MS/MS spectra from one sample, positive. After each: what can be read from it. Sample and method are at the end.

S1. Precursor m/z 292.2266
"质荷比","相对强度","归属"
"55.055","21","C4H7+"
"67.054","22","C5H7+"
"69.034","14",""
"69.070","16","C5H9+"
"71.086","17","C5H11+"
"81.070","15","C6H9+"
"83.086","22","C6H11+"
"93.070","16","C7H9+ (loss of C11H21NO2)"
"95.049","20","C6H7O+ (loss of C12H23NO)"
"95.086","31","C7H11+ (loss of C11H19NO2)"
"107.863","15",""
"108.081","114","C7H10N+ (loss of C11H20O2)"
"109.102","22","C8H13+ (loss of C10H17NO2)"
"121.101","19","C9H13+ (loss of C9H17NO2)"
"131.866","16",""
"138.099","17",""
"150.092","31","C9H12NO+ (loss of C9H18O)"
"151.112","36","C10H15O+ (loss of C8H15NO)"
"166.086","19","C9H12NO2+ (loss of C9H18)"
"168.102","365","C9H14NO2+ (loss of C9H16)"
"175.149","19","C13H19+ (loss of C5H11NO2)"
"274.217","254","C18H28NO+ (loss of H2O)"
"292.227","1000","precursor"
-> The ion is C18H30NO2+. tR 4.0 min.

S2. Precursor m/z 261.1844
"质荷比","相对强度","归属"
"55.055","75",""
"81.070","198","C6H9+ (loss of C11H16O2)"
"91.054","84","C7H7+ (loss of C10H18O2)"
"93.070","173","C7H9+ (loss of C10H16O2)"
"95.086","261","C7H11+ (loss of C10H14O2)"
"101.060","116",""
"105.070","280","C8H9+ (loss of C9H16O2)"
"107.086","236","C8H11+ (loss of C9H14O2)"
"109.101","112","C8H13+ (loss of C9H12O2)"
"119.086","366","C9H11+ (loss of C8H14O2)"
"121.101","104","C9H13+ (loss of C8H12O2)"
"131.086","80","C10H11+ (loss of C7H14O2)"
"133.101","323","C10H13+ (loss of C7H12O2)"
"145.101","149","C11H13+ (loss of C6H12O2)"
"147.117","359","C11H15+ (loss of C6H10O2)"
"159.117","108","C12H15+ (loss of C5H10O2)"
"161.133","181","C12H17+ (loss of C5H8O2)"
"173.132","67","C13H17+ (loss of C4H8O2)"
"183.117","114","C14H15+ (loss of C3H10O2)"
"187.112","64","C13H15O+ (loss of C4H10O)"
"197.132","101","C15H17+ (loss of C2H8O2)"
"199.148","90","C15H19+ (loss of C2H6O2)"
"201.127","66","C14H17O+ (loss of C3H8O)"
"201.164","367","C15H21+ (loss of C2H4O2)"
"215.144","72",""
"225.164","172","C17H21+ (loss of 2 H2O)"
"243.175","213","C17H23O+ (loss of H2O)"
"261.185","1000","precursor"
-> Level 3: related to the [M+H-H2O]+ ion of Walleminone, C=C1CC(O)C(O)C(C)C(=O)CC2C1CC2(C)C, with +C2H2 (+26.0157 Da). Ion formula C17H25O2+. Reads as C2H2 more (two carbons and a double bond). Treat the relationship as a lead only. tR 5.1 min.

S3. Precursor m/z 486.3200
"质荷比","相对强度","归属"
"81.070","214","C6H9+"
"84.045","186","C4H6NO+"
"89.060","49",""
"93.070","70","C7H9+"
"95.086","62","C7H11+"
"102.055","273","C4H8NO2+"
"107.086","88","C8H11+"
"109.102","48","C8H13+"
"123.081","48",""
"130.050","581","C5H8NO3+"
"133.102","92","C10H13+"
"135.117","74","C10H15+"
"143.107","887",""
"147.117","80","C11H15+"
"148.060","1000","C5H10NO4+"
"149.133","59","C11H17+"
"159.117","74","C12H15+"
"161.133","148","C12H17+"
"173.133","57",""
"175.148","90","C13H19+"
"199.148","51","C15H19+"
"201.164","51","C15H21+"
"213.163","74","C16H21+"
"215.180","179","C16H23+"
"321.258","81","C24H33+ (loss of C5H11NO5)"
"339.268","154","C24H35O+ (loss of C5H9NO4)"
"468.313","50","C29H42NO4+ (loss of H2O)"
"486.326","634","precursor"
-> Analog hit: Glutamate conjugated chenodeoxycholic acid | CC(CCC(=O)NC(CCC(=O)O)C(=O)O)C1CCC2C3C(O)CC4CC(O)CCC4(C)C3CCC12C | [M+H-H2O]+ | delta -18.0106 | -H2O. That gives C29H44NO5+. The formula is firmer than the structure. tR 4.5 min.

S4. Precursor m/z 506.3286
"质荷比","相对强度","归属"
"56.050","58","C3H6N+"
"76.069","59",""
"81.070","97","C6H9+"
"104.053","391","C4H10NS+"
"105.070","96","C8H9+"
"107.085","76","C8H11+"
"109.101","79","C8H13+"
"121.101","62","C9H13+"
"125.096","66","C8H13O+"
"133.032","263","C5H9O2S+"
"135.117","76","C10H15+"
"141.160","68",""
"150.058","1000","C5H12NO2S+"
"161.133","77","C12H17+"
"162.949","68",""
"180.959","62",""
"201.164","75","C15H21+"
"229.159","71","C16H21O+"
"321.258","100","C24H33+ (loss of C5H15NO4S)"
"339.269","259","C24H35O+ (loss of C5H13NO3S)"
"346.786","75",""
"488.316","128",""
-> The ion is C29H48NO4S+. Class: Steroids and steroid derivatives. tR 5.1 min.

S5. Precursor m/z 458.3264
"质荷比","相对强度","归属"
"69.058","14",""
"70.065","32","C4H8N+"
"81.070","15","C6H9+"
"88.076","12",""
"95.086","22","C7H11+"
"107.086","20","C8H11+"
"108.081","15","C7H10N+"
"109.065","21","C7H9O+"
"109.101","8",""
"119.086","8",""
"145.101","14","C11H13+"
"147.117","24","C11H15+"
"149.096","14","C10H13O+"
"159.117","18","C12H15+"
"161.132","28","C12H17+"
"197.133","14","C15H17+"
"213.164","13","C16H21+"
"243.138","8",""
"301.216","18","C20H29O2+ (loss of C8H15NO2)"
"394.310","15","C27H40NO+ (loss of CH2O2 + H2O)"
"396.329","21",""
"416.286","26",""
"417.289","13",""
"422.306","34","C28H40NO2+ (loss of 2 H2O)"
"423.292","16",""
"440.317","308","C28H42NO3+ (loss of H2O)"
"441.318","48",""
"458.327","1000","precursor"
-> The ion is C28H44NO4+. tR 5.8 min.

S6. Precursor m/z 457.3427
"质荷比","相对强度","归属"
"109.076","70","C6H9N2+"
"123.092","49","C7H11N2+"
"439.332","1000","C28H43N2O2+ (loss of H2O)"
"440.335","122",""
"457.343","448","precursor"
-> C28H45N2O3+; most likely C28H44N2O3 as [M+H]+. No structure assigned. tR 5.0 min.

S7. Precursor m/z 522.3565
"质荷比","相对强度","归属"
"50.920","46",""
"81.070","78","C6H9+"
"96.054","49",""
"107.086","56","C8H11+"
"120.081","830","C8H10N+"
"149.133","61","C11H17+"
"166.086","1000","C9H12NO2+"
"211.149","60","C16H19+"
"321.257","135","C24H33+"
"339.271","125",""
"424.837","61",""
"432.883","57",""
-> The ion is C33H48NO4+. Class: Steroids and steroid derivatives. tR 5.4 min.

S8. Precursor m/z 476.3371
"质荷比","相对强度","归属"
"70.066","51","C4H8N+"
"88.076","34","C4H10NO+"
"95.086","60","C7H11+"
"109.065","45","C7H9O+"
"109.102","42","C8H13+"
"119.086","51","C9H11+"
"124.076","251","C7H10NO+"
"133.103","37",""
"135.116","40","C10H15+"
"145.102","62","C11H13+"
"147.118","64","C11H15+"
"157.102","42","C12H13+"
"159.117","63","C12H15+"
"166.123","148","C10H16NO+"
"177.128","45","C12H17O+"
"229.159","40","C16H21O+"
"293.937","36",""
"313.217","36","C21H29O2+ (loss of C7H17NO3)"
"331.143","31",""
"413.235","56",""
"431.247","51",""
"435.246","46",""
"440.317","590","C28H42NO3+ (loss of 2 H2O)"
"441.304","76",""
"449.260","137",""
"458.327","728","C28H44NO4+ (loss of H2O)"
"459.331","126",""
"476.339","1000","precursor"
-> The ion is C28H46NO5+. tR 5.0 min.

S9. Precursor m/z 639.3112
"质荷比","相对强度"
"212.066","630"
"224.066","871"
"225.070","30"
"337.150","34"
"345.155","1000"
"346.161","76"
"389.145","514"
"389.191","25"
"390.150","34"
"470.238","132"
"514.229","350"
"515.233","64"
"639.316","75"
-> Not annotated. tR 3.8 min.

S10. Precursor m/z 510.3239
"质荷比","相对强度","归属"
"61.011","76","C2H5S+"
"67.055","44","C5H7+"
"78.037","693","C2H8NS+"
"81.070","91","C6H9+"
"85.065","60","C5H9O+"
"95.086","59","C7H11+"
"103.021","444","C4H7OS+"
"120.048","1000","C4H10NOS+"
"121.102","69","C9H13+"
"123.118","52",""
"147.117","78","C11H15+"
"149.133","75","C11H17+"
"159.118","107","C12H15+"
"160.079","73","C7H14NOS+"
"161.133","105","C12H17+"
"202.089","64","C9H16NO2S+"
"269.320","56","C19H41+"
"319.242","69",""
"337.253","267",""
"355.263","89","C24H35O2+ (loss of C4H13NO3S)"
"414.283","376","C26H40NOS+ (loss of C2H8O4)"
"432.295","237","C26H42NO2S+ (loss of C2H6O3)"
"450.304","224","C26H44NO3S+ (loss of C2H4O2)"
"474.303","92","C28H44NO3S+ (loss of 2 H2O)"
"492.314","73","C28H46NO4S+ (loss of H2O)"
-> C28H48NO5S+; most likely C28H47NO5S as [M+H]+. No structure assigned. Class: Steroids and steroid derivatives. tR 4.7 min.
Ranked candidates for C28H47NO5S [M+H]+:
  CC(=O)SCCNC(=O)CCC(C)C1CCC2C3C(O)C(O)C4CC(O)CCC4(C)C3CCC12C (in silico) (0.15)
  CC(=O)NCCSC(=O)CCC(C)C1CCC2C3C(O)C(O)C4CC(O)CCC4(C)C3CCC12C (in silico) (0.05)
  something else (0.80)

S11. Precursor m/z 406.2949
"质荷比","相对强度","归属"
"81.070","19","C6H9+"
"93.070","14","C7H9+"
"95.085","46","C7H11+"
"105.070","16","C8H9+"
"107.086","12","C8H11+"
"109.101","14","C8H13+"
"121.102","16","C9H13+"
"131.085","11","C10H11+"
"135.117","20","C10H15+"
"143.086","11","C11H11+"
"147.117","20","C11H15+"
"149.133","17","C11H17+"
"157.102","22","C12H13+"
"159.117","39","C12H15+"
"161.134","13","C12H17+"
"171.117","13","C13H15+"
"175.112","16","C12H15O+"
"207.138","12","C13H19O2+ (loss of C11H21NO2)"
"211.149","13",""
"213.163","13","C16H21+ (loss of C8H19NO4)"
"306.200","11",""
"353.248","45",""
"360.289","12",""
"370.277","33",""
"387.252","15",""
"388.286","411","C24H38NO3+ (loss of H2O)"
"389.288","41",""
"406.296","1000","precursor"
-> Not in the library, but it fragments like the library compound (COC(=O)CCC(C)C1CCC2C3CC(=O)C4CC(O)CCC4(C)C3CCC12C) offset by +0.9952 = +N -CH. Likely C24H39NO4, observed as [M+H]+. Treat the relationship as a lead only. tR 3.8 min.

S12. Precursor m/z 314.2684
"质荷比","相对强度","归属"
"55.055","31",""
"71.049","22",""
"72.081","45","C4H10N+"
"84.075","23",""
"95.085","27",""
"97.101","33",""
"102.137","20",""
"109.102","26",""
"114.128","1000","C7H16N+"
"115.131","39",""
"119.086","24",""
"121.101","34",""
"145.102","27",""
"147.080","53","C10H11O+ (loss of C8H25NO2)"
"147.117","47","C11H15+ (loss of C7H21NO3)"
"173.203","26",""
"175.113","27",""
"182.154","250","C11H20NO+ (loss of C7H16O2)"
"200.165","403","C11H22NO2+ (loss of C7H14O)"
"231.825","27",""
"251.180","33",""
"269.190","126",""
"297.221","49",""
-> The ion is C18H36NO3+. tR 4.4 min.

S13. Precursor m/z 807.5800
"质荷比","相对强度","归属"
"162.091","59",""
"206.082","101",""
"415.282","1000","C24H40NaO4+"
"416.287","114",""
-> The ion is C48H80NaO8+. Class: Steroids and steroid derivatives. tR 5.1 min.

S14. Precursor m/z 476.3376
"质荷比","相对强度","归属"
"74.060","236","C3H8NO+"
"81.070","54","C6H9+"
"93.070","56","C7H9+"
"95.086","71","C7H11+"
"102.055","343","C4H8NO2+"
"105.070","43","C8H9+"
"107.076","32",""
"107.086","49","C8H11+"
"109.101","109","C8H13+"
"120.066","1000","C4H10NO3+"
"121.101","58","C9H13+"
"125.097","34",""
"133.101","67","C10H13+"
"135.117","46","C10H15+"
"145.101","37",""
"147.117","135","C11H15+"
"149.097","33",""
"161.132","76","C12H17+"
"175.148","55","C13H19+"
"213.164","34",""
"215.179","33",""
"321.257","143",""
"339.269","241","C24H35O+ (loss of C4H11NO4)"
"435.870","32",""
"439.273","41",""
"440.317","138","C28H42NO3+ (loss of 2 H2O)"
"453.219","52",""
"458.326","185","C28H44NO4+ (loss of H2O)"
-> The ion is C28H46NO5+. tR 4.5 min.

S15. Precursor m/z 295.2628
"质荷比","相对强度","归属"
"55.055","201","C4H7+"
"57.071","220","C4H9+"
"67.055","352","C5H7+"
"69.070","626","C5H9+"
"81.070","629","C6H9+"
"83.086","563","C6H11+"
"90.977","811",""
"93.070","202","C7H9+"
"95.086","677","C7H11+"
"97.101","673","C7H13+ (loss of C12H22O2)"
"105.070","188","C8H9+ (loss of C11H26O2)"
"109.101","503","C8H13+ (loss of C11H22O2)"
"111.117","272","C8H15+ (loss of C11H20O2)"
"119.086","236","C9H11+ (loss of C10H24O2)"
"121.101","364","C9H13+ (loss of C10H22O2)"
"123.117","254","C9H15+ (loss of C10H20O2)"
"133.101","359","C10H13+ (loss of C9H22O2)"
"135.117","280","C10H15+ (loss of C9H20O2)"
"147.117","324","C11H15+ (loss of C8H20O2)"
"149.132","315","C11H17+ (loss of C8H18O2)"
"158.964","220",""
"161.133","291","C12H17+ (loss of C7H18O2)"
"163.149","220","C12H19+ (loss of C7H16O2)"
"175.148","172",""
"189.164","188",""
"221.226","201","C16H29+ (loss of C3H6O2)"
"245.227","1000","C18H29+ (loss of CH6O2)"
"263.237","788","C18H31O+ (loss of CH4O)"
-> C19H35O2+; most likely C19H34O2 as [M+H]+. No structure assigned. Class: Fatty Acyls. tR 7.5 min.

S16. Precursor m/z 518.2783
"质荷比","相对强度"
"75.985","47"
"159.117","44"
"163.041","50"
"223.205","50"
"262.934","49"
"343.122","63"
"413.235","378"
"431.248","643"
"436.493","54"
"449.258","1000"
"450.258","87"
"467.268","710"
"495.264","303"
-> No annotation. tR 5.0 min.

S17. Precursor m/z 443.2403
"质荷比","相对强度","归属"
"81.070","20","C6H9+"
"95.086","20","C7H11+"
"107.085","12","C8H11+"
"109.101","20","C8H13+"
"121.101","8","C9H13+"
"403.248","47",""
"407.221","8",""
"425.230","364","C24H34NaO5+ (loss of H2O)"
"426.234","45",""
"443.240","1000","precursor"
-> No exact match. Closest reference: 9-hydroxy-7-(2-hydroxypropan-2-yl)-1,4a-dimethyl-2,3,4,9,10,10a-hexahydrophenanthrene-1-carboxylic acid, CC(C)(O)c1ccc2c(c1)C(O)CC1C(C)(C(=O)O)CCCC21C ([M+Na]+ 355.1880), shifted by +88.0524 (+C4H8O2). So [M+Na]+ of C24H36O6. The link is tentative. tR 3.9 min.

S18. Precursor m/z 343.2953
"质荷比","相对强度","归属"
"67.055","30","C5H7+"
"71.086","28","C5H11+"
"95.016","31",""
"95.085","57","C7H11+"
"100.112","105",""
"109.101","33","C8H13+"
"135.116","46",""
"147.117","32",""
"161.133","29",""
"175.149","43",""
"211.941","29",""
"213.798","33",""
"240.232","1000","C15H30NO+ (loss of C4H9NO2)"
"241.236","121",""
"242.195","28",""
-> [M]+ of C19H39N2O3. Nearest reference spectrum Lauramidopropyl betaine, CCCCCCCCCCCC(=O)NCCC[N+](C)(C)CC(=O)O; the fit is partial, so an isomer is as likely. Chain isomers are possible. tR 4.9 min.

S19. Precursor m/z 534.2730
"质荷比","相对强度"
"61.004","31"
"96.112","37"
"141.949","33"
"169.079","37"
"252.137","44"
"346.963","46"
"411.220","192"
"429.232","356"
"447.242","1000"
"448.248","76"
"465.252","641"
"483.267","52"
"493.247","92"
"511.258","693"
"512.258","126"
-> No annotation. tR 4.5 min.

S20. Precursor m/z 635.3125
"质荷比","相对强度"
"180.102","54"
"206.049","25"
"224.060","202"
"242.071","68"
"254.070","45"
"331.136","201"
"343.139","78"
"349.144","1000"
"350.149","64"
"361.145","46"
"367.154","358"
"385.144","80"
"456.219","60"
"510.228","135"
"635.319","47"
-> No annotation. tR 5.2 min.

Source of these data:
Organism: Rattus norvegicus
Instrument: Q Exactive
Preparation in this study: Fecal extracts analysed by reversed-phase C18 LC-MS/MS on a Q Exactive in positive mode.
Sample metadata: material: feces; setting: normal light-dark cycle; treatment: control diet
Title: ONR Primary - Rat - fecal
